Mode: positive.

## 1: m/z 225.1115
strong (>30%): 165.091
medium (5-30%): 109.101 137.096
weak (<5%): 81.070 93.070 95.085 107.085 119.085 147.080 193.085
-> The ion is C12H17O4+. Estimated probability 1.00. Retention time: 3.3 min.

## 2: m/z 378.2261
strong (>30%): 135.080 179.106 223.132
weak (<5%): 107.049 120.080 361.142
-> The ion is C21H32NO5+. Class: Benzene and substituted derivatives. Estimated probability 1.00. Retention time: 3.8 min.

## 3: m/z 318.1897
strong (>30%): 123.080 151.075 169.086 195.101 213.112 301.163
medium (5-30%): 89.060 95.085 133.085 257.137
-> Ion C15H28NO6+, likely [M+NH4]+ of C15H24O6; structure open. Estimated probability 0.86. Retention time: 3.6 min.

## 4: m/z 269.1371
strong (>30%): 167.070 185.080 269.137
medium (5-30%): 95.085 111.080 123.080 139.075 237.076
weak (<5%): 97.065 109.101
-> The ion is C14H21O5+. Estimated probability 0.96. Retention time: 3.6 min.
Structure candidates for C14H20O5 [M+H]+, most likely first: Phomaligadione B, CCC(C)C(=O)OC1(C)C(=O)CC(OC)=C(C)C1=O (0.12); CCC(C)C(=O)OC1(C)C(=O)C(C)=C(O)C=C1OC (0.04); not listed (0.84)

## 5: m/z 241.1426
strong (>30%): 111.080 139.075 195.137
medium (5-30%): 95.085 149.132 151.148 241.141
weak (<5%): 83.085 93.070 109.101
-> The ion is C13H21O4+. Estimated probability 0.99. Retention time: 3.4 min.

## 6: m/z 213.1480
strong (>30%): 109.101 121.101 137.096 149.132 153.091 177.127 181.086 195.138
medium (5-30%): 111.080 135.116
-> The ion is C12H21O3+. Estimated probability 1.00. Retention time: 3.1 min.

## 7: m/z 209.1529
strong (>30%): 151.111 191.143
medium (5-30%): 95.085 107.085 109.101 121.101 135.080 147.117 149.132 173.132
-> The ion is C13H21O2+. Estimated probability 1.00. Retention time: 3.1 min.

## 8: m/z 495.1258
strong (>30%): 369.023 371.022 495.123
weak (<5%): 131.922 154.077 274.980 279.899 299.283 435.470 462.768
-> Unassigned. Retention time: 3.8 min.

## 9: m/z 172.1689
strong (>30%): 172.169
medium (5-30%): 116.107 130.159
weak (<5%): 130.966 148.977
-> Ion C10H22NO+, likely [M+H]+ of C10H21NO; structure open. Class: Carboxylic acids and derivatives. Estimated probability 0.98. Retention time: 3.8 min.
Structure candidates for C10H21NO [M+H]+, most likely first: N,N-Dibutylacetamide, CCCCN(CCCC)C(C)=O (0.17); not listed (0.83)

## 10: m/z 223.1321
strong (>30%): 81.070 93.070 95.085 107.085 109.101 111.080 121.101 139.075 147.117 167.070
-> The ion is C13H19O3+. Estimated probability 0.98. Retention time: 3.4 min.

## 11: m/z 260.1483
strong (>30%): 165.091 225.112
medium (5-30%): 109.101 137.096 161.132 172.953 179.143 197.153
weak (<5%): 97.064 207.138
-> Ion C12H22NO5+, likely [M+NH4]+ of C12H18O5; structure open. Estimated probability 0.93. Retention time: 3.3 min.

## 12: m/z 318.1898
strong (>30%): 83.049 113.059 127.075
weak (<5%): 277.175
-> Ion C15H28NO6+, likely [M+NH4]+ of C15H24O6; structure open. Estimated probability 0.97. Retention time: 4.2 min.
Structure candidates for C15H24O6 [M+NH4]+, most likely first: C=C(C)C(=O)OCCOCCOCCOC(=O)C(C)=CC (in silico) (0.21); not listed (0.79)

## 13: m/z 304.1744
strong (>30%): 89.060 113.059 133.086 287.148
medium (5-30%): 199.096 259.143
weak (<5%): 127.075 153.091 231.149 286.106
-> The ion is C14H26NO6+. Estimated probability 0.98. Retention time: 3.2 min.

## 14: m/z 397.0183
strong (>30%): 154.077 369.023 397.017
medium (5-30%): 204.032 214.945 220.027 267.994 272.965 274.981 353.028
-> Not annotated. Retention time: 3.3 min.

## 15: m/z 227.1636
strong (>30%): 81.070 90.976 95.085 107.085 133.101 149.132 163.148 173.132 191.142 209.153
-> The ion is C13H23O3+. Estimated probability 1.00. Retention time: 3.6 min.

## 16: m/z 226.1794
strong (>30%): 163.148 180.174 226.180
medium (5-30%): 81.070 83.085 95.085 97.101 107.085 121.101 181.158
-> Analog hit: Brassylic acid | O=C(O)CCCCCCCCCCCC(=O)O | [M+H-H2O]+ | delta -0.9840 | +HN -O. Ion formula C13H24NO2+. Reads as O replaced by NH (such as acid to amide). The formula is firmer than the structure. Retention time: 3.4 min.

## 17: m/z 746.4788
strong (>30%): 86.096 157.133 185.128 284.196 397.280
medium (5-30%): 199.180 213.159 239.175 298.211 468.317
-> Ion C38H64N7O8+, likely [M+H]+ of C38H63N7O8; structure open. Class: Polypeptides. Estimated probability 0.99. Retention time: 3.3 min.

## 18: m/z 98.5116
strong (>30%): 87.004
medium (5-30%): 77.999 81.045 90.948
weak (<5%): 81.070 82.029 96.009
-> Unassigned. Retention time: 3.9 min.

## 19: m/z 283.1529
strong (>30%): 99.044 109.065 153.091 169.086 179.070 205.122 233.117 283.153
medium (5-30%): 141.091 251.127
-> The ion is C15H23O5+. Estimated probability 0.99. Retention time: 3.3 min.

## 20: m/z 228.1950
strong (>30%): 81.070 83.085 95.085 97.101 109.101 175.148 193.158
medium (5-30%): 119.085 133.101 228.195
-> The ion is C13H26NO2+. Class: Fatty Acyls. Estimated probability 1.00. Retention time: 3.8 min.

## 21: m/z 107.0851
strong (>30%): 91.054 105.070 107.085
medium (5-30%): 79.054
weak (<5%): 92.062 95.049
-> The ion is C8H11+. Estimated probability 1.00. Retention time: 3.7 min.
Structure candidates for C8H12O [M+H-H2O]+, most likely first: 2,5-dimethylcyclohexa-2,4-dien-1-ol, CC1=CC=C(C)C(O)C1 (0.07); 1,5-dimethylcyclohexa-2,4-dien-1-ol, CC1=CC=CC(C)(O)C1 (0.06); 1,4-dimethylcyclohexa-2,4-dien-1-ol, CC1=CCC(C)(O)C=C1 (0.05); not listed (0.82)

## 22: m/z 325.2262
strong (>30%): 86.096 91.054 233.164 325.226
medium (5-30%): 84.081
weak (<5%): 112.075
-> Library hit: Denatonium; C21H29N2O; [M]+; CC[N+](CC)(CC(=O)Nc1c(C)cccc1C)Cc1ccccc1. Class: Organic acids and derivatives / Carboxylic acids and derivatives. Retention time: 3.2 min.

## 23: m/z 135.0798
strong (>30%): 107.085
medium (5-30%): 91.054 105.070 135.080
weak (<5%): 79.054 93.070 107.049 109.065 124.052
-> The ion is C9H11O+. Class: Benzene and substituted derivatives. May be an in-source fragment. Estimated probability 1.00. Retention time: 3.8 min.

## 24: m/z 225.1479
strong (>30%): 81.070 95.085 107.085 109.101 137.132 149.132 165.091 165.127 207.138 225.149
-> The ion is C13H21O3+. Estimated probability 1.00. Retention time: 3.3 min.

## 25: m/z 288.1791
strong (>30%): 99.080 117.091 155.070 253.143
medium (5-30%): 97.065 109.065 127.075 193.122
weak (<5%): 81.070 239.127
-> Ion C14H26NO5+, likely [M+NH4]+ of C14H22O5; structure open. Estimated probability 0.99. Retention time: 3.7 min.

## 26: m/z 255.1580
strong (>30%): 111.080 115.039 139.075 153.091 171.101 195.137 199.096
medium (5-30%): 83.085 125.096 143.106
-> The ion is C14H23O4+. Estimated probability 0.93. Retention time: 3.8 min.

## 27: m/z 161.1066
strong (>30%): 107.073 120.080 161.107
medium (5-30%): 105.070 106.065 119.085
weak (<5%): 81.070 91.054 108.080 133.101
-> The ion is C10H13N2+. Class: Organonitrogen compounds. Estimated probability 1.00. Retention time: 3.7 min.

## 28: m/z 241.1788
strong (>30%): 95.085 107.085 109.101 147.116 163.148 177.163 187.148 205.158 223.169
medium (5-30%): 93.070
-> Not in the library, but it fragments like FA 18:2;O offset by -56.0626 = -C4H8. Likely C14H24O3, observed as [M+H]+. Probably C4H8 fewer (shorter chain); the site is not known. The link is tentative. Retention time: 3.9 min.

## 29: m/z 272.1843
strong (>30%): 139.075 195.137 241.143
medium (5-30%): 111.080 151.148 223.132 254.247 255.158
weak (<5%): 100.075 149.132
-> The ion is C14H26NO4+. Estimated probability 0.99. Retention time: 4.1 min.

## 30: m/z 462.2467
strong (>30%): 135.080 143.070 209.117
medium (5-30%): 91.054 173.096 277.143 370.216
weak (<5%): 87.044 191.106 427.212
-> Ion C25H36NO7+, likely [M+NH4]+ of C25H32O7; structure open. Class: Benzene and substituted derivatives. Estimated probability 0.99. Retention time: 4.1 min.
Structure candidates for C25H32O7 [M+NH4]+, most likely first: C=C(C)C(=O)OCC(O)COc1ccc(C(C)(C)c2ccc(OCC(O)CO)cc2)cc1 (in silico) (0.23); not listed (0.77)

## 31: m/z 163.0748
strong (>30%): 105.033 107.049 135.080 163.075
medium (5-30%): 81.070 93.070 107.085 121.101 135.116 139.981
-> The ion is C10H11O2+. Estimated probability 1.00. Retention time: 3.5 min.

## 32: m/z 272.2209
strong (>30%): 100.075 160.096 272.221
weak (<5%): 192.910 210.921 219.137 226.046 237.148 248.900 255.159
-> Ion C15H30NO3+, likely [M+H]+ of C15H29NO3; structure open. Estimated probability 0.96. Retention time: 3.4 min.

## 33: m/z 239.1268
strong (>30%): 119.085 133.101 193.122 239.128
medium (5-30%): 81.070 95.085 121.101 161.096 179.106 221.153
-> Ion C13H19O4+, likely [M+H]+ of C13H18O4; structure open. Estimated probability 0.93. Retention time: 3.6 min.
Structure candidates for C13H18O4 [M+H]+, most likely first: 3-methoxycarbonyladamantane-1-carboxylic acid, COC(=O)C12CC3CC(CC(C(=O)O)(C3)C1)C2 (0.08); 3-(carboxymethyl)adamantane-1-carboxylic acid, O=C(O)CC12CC3CC(C1)CC(C(=O)O)(C3)C2 (0.04); 2-methoxycarbonyladamantane-2-carboxylic acid, COC(=O)C1(C(=O)O)C2CC3CC(C2)CC1C3 (0.03); COC(=O)C12CC3CC(C)(CC(C1)C(=O)O3)C2 (0.03); CC(=O)C12OC3CCCC(C)C3(C)C1OC2=O (0.03); not listed (0.79)

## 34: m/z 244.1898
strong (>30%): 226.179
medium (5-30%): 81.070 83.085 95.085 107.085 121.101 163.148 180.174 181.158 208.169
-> Ion C13H26NO3+, likely [M+H]+ of C13H25NO3; structure open. Class: Fatty Acyls. Estimated probability 0.99. Retention time: 3.4 min.
Structure candidates for C13H25NO3 [M+H]+, most likely first: 13-amino-13-oxotridecanoic acid, NC(=O)CCCCCCCCCCCC(=O)O (in silico) (0.21); not listed (0.79)

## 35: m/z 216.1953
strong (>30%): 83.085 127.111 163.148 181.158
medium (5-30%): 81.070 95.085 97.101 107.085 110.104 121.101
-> The ion is C12H26NO2+. Estimated probability 1.00. Retention time: 3.2 min.

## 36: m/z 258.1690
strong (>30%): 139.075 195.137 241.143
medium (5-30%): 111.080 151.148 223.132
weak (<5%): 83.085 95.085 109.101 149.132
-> The ion is C13H24NO4+. Estimated probability 1.00. Retention time: 3.4 min.

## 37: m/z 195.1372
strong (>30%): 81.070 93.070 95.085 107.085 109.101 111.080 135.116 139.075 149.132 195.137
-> The ion is C12H19O2+. Estimated probability 1.00. Retention time: 3.4 min.

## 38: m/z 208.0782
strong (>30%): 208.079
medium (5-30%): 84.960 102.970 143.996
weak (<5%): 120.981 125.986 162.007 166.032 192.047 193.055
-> Not annotated. Retention time: 3.8 min.

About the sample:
Organism: Homo sapiens
MS platform: Q Exactive
Preparation in this study: Tooth powder extracted with methanol-water (1:1); internal standards sulfamethizole and sulfachloropyridazine; reverse phase C18 LC, ESI positive, Q Exactive.
Extract: methanol-water (1:1)
Method: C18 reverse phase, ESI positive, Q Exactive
Material: tooth powder
Clinical group: no disease reported
Data set: phase2 1000 teeth
Keywords: Teeth, Stains
Accession: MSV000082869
